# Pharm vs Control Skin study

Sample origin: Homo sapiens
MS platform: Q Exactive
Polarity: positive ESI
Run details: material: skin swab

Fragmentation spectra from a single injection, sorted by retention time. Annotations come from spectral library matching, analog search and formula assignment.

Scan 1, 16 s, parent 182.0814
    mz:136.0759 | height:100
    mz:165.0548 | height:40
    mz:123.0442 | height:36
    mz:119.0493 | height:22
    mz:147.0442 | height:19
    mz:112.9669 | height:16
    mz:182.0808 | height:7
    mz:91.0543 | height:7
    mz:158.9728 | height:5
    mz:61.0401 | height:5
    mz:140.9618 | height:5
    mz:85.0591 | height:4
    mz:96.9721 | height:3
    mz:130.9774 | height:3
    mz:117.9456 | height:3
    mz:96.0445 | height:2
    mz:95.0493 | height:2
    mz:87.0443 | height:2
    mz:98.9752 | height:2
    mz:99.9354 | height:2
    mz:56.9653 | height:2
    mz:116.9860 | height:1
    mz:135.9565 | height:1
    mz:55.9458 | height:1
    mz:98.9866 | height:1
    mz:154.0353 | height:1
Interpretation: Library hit: Tyrosine; C9H11NO3; [M+H]+; NC(Cc1ccc(O)cc1)C(=O)O. Class: Organic acids and derivatives / Carboxylic acids and derivatives.

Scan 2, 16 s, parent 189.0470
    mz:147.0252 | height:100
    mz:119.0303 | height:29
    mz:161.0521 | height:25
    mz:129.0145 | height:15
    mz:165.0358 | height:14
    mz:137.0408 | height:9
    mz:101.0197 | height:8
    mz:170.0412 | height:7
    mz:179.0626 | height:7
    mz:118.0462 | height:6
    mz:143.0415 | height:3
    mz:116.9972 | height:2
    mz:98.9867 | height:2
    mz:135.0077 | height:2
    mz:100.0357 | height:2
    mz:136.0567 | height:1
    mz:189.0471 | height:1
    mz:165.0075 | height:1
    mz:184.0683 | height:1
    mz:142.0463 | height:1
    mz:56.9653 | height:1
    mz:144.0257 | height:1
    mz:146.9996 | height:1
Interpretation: Unassigned.

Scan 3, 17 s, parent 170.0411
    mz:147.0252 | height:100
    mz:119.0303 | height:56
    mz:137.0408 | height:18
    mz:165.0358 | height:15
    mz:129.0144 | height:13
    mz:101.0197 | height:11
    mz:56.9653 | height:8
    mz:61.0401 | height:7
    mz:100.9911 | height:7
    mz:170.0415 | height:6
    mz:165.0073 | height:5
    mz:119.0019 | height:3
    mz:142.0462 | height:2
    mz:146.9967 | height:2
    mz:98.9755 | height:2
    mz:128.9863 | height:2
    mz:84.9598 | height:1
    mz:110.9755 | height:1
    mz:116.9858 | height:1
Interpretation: No confident match or formula.

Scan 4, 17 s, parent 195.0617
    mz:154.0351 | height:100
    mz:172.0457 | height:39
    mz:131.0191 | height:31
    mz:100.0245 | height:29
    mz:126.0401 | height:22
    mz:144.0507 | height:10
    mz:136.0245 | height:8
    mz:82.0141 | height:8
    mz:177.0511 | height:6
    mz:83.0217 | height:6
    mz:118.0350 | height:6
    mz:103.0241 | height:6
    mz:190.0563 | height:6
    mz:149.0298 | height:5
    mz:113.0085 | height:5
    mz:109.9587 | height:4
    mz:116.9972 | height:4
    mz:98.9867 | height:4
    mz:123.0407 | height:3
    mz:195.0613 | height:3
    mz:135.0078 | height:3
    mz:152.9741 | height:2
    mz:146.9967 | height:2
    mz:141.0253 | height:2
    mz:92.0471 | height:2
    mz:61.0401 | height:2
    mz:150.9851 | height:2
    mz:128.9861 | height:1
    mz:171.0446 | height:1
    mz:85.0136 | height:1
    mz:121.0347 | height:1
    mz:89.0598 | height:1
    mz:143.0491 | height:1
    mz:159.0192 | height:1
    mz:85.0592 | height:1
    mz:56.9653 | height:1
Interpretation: Unassigned.

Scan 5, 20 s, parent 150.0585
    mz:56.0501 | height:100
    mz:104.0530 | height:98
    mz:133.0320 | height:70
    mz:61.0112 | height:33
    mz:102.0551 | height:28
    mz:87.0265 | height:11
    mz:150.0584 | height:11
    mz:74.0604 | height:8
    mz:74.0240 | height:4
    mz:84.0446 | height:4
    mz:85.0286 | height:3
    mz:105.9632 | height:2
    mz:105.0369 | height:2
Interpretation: C5H11NO2S, seen as [M+H]+. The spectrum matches Methionine, CSCCC(N)C(=O)O (MSI level 2). Class: Organic acids and derivatives > Carboxylic acids and derivatives.

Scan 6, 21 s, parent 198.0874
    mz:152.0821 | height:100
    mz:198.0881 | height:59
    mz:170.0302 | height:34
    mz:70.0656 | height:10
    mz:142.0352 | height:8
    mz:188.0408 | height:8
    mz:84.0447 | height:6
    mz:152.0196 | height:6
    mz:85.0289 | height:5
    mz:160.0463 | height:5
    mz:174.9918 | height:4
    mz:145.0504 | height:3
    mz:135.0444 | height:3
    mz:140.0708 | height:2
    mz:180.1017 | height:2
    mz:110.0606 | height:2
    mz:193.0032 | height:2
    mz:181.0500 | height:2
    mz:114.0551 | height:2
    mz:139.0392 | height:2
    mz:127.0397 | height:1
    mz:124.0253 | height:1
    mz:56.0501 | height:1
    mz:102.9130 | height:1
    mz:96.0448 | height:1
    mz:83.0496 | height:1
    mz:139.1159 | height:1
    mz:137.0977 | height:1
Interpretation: Likely formula C8H11N3O3 ([M+H]+, ion C8H12N3O3+).
Chance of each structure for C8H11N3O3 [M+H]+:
  0.44 N-Acetylhistidine, CC(=O)NC(Cc1cnc[nH]1)C(=O)O
  0.56 other

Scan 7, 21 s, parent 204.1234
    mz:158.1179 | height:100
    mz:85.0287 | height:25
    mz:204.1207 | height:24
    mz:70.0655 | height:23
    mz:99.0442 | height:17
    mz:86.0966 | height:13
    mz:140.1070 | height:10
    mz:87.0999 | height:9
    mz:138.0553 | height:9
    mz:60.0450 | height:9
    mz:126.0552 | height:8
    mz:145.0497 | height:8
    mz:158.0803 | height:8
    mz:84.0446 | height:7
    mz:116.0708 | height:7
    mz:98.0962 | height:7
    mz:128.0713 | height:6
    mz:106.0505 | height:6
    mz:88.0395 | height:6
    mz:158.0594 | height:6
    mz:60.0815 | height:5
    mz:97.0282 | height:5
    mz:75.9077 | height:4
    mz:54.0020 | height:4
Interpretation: Ion formula C9H18NO4+; adduct and structure open. Likely class: Carboxylic acids and derivatives.

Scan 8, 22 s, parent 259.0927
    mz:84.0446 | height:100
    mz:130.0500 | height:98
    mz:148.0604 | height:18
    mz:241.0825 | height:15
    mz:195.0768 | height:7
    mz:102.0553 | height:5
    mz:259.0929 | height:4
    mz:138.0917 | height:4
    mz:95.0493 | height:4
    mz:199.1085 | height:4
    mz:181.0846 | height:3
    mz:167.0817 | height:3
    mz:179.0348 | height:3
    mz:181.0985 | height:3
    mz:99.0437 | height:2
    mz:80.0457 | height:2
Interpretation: Ion formula C10H15N2O6+; adduct and structure open. Likely class: Carboxylic acids and derivatives.

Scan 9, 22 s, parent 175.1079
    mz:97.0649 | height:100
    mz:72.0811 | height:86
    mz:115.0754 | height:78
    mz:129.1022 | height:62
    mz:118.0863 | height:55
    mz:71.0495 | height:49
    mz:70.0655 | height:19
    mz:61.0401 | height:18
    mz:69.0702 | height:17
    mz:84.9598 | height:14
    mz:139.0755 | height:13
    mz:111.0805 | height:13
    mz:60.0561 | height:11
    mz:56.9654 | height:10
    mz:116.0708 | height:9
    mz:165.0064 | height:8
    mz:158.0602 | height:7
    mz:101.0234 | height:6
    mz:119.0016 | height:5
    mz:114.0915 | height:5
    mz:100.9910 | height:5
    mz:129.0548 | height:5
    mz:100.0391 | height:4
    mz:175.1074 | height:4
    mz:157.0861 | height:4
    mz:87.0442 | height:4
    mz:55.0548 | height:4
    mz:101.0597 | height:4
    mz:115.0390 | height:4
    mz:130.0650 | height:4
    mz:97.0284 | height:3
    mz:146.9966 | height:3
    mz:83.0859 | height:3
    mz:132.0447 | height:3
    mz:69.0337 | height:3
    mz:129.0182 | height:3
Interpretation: Likely formula C7H14N2O3 ([M+H]+, ion C7H15N2O3+).

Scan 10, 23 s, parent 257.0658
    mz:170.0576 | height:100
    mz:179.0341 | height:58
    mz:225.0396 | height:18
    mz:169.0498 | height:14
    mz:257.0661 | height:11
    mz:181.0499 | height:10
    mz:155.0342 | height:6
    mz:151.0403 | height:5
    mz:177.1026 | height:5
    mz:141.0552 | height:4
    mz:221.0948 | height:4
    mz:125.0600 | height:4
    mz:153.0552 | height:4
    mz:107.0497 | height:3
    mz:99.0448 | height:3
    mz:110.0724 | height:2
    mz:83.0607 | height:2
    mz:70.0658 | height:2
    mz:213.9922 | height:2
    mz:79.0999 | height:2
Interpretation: Likely formula C11H12O7 ([M+H]+, ion C11H13O7+).

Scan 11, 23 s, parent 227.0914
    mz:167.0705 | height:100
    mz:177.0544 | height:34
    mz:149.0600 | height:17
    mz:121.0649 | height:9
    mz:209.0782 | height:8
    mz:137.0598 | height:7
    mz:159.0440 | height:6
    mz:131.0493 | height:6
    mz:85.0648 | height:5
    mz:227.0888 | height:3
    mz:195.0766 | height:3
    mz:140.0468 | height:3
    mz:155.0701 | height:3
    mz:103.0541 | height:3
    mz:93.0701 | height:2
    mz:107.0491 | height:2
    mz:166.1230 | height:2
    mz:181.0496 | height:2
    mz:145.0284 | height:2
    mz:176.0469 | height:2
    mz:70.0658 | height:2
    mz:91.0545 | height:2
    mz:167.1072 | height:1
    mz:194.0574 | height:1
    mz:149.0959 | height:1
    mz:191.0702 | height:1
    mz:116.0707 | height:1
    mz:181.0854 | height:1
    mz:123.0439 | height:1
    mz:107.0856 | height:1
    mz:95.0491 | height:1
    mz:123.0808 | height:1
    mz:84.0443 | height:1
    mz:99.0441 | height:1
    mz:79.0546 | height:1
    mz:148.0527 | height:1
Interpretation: Likely formula C11H14O5 ([M+H]+, ion C11H15O5+).

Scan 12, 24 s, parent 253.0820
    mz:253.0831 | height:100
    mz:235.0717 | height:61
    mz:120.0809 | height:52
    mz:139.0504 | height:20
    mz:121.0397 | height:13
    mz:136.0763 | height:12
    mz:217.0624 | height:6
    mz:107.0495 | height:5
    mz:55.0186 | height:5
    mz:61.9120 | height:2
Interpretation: Likely formula C11H12N2O5 ([M+H]+, ion C11H13N2O5+). Likely class: Pyridines and derivatives.
Chance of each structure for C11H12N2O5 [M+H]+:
  0.15 O=C(O)CCCC(=O)Nc1ncccc1C(=O)O (in silico)
  0.85 other

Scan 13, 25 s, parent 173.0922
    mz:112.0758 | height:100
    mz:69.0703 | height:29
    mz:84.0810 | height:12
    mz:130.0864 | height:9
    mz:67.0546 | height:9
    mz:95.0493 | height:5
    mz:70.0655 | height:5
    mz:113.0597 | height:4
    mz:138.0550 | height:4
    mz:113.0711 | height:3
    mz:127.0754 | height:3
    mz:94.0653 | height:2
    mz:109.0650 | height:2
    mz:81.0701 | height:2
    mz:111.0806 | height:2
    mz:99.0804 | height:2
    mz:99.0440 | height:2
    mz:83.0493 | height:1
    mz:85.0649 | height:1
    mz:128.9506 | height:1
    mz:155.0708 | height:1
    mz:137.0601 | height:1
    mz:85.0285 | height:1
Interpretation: Ion formula C7H13N2O3+; adduct and structure open.

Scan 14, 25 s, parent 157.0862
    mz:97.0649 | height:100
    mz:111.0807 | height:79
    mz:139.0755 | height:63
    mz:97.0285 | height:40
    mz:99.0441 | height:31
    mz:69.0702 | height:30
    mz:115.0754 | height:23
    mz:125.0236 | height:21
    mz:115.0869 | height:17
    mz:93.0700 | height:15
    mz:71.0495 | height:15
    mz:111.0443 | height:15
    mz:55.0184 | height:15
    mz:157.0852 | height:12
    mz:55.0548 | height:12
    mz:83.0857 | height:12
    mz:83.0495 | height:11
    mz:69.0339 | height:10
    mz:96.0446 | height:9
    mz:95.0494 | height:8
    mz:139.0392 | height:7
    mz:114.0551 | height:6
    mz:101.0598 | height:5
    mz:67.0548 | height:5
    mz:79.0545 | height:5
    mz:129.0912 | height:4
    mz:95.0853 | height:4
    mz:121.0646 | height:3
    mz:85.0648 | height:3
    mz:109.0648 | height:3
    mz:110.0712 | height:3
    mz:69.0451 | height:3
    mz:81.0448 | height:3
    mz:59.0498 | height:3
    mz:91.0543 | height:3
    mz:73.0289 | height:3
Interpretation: Ion formula C8H13O3+; adduct and structure open.

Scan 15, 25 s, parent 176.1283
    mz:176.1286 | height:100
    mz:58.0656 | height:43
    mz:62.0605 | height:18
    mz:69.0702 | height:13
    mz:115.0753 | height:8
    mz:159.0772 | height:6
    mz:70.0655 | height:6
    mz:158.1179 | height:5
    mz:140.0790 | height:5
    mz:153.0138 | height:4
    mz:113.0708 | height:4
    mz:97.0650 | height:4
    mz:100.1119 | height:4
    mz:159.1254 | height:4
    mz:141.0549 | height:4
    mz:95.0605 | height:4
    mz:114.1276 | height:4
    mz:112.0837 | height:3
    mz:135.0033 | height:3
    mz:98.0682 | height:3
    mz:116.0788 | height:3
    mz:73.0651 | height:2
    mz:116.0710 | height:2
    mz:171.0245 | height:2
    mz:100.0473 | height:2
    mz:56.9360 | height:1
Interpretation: Likely formula C8H17NO3 ([M+H]+, ion C8H18NO3+).
Chance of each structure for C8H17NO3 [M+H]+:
  0.13 C[N+](C)([O-])CCCCCC(=O)O (in silico)
  0.87 other

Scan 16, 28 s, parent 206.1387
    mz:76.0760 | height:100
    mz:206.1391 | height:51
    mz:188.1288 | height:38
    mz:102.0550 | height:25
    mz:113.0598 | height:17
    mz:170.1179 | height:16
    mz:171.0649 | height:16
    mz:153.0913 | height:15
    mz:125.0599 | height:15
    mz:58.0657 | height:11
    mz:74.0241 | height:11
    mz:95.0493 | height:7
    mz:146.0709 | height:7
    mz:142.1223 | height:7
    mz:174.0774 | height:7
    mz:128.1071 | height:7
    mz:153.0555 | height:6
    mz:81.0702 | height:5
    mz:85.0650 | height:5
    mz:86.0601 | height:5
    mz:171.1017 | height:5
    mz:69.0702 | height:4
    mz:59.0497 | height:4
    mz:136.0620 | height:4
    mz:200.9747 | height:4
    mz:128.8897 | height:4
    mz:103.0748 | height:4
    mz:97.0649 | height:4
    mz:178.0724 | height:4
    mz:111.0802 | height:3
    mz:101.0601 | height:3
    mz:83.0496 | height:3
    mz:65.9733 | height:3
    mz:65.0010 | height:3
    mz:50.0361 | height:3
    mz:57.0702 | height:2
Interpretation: Ion formula C9H20NO4+; adduct and structure open.

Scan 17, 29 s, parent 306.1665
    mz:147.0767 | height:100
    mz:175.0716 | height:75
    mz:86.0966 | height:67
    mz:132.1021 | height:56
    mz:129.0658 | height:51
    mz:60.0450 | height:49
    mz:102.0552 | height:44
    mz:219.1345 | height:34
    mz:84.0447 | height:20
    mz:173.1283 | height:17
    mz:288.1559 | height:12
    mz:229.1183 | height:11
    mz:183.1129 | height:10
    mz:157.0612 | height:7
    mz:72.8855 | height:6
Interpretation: Likely formula C12H23N3O6 ([M+H]+, ion C12H24N3O6+). Likely class: Polypeptides.
Chance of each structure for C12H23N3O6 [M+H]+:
  0.49 Ser-Ser-Leu, CC(C)CC(NC(=O)C(CO)NC(=O)C(N)CO)C(=O)O
  0.10 Ser-Ser-Ile, CCC(C)C(NC(=O)C(CO)NC(=O)C(N)CO)C(=O)O
  0.41 other

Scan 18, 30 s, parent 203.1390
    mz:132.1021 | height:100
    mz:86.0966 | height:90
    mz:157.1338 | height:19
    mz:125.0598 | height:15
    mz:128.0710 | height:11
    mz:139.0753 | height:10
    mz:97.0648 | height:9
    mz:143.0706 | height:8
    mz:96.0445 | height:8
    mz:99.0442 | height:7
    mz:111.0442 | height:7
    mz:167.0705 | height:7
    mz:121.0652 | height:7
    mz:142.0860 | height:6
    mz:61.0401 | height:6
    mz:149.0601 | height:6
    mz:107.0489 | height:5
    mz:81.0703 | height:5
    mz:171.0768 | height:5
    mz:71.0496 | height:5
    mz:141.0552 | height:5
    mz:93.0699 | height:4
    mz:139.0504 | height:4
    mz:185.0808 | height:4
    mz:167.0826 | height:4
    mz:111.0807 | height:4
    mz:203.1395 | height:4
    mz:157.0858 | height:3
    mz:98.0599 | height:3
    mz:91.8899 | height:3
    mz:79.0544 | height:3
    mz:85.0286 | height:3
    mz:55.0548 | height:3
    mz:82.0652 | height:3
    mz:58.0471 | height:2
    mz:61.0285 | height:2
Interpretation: Likely formula C9H18N2O3 ([M+H]+, ion C9H19N2O3+). Likely class: Carboxylic acids and derivatives.
Chance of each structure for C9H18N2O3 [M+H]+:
  0.46 Ala-Leu, CC(C)CC(NC(=O)C(C)N)C(=O)O
  0.08 Ala-Ile, CCC(C)C(NC(=O)C(C)N)C(=O)O
  0.46 other
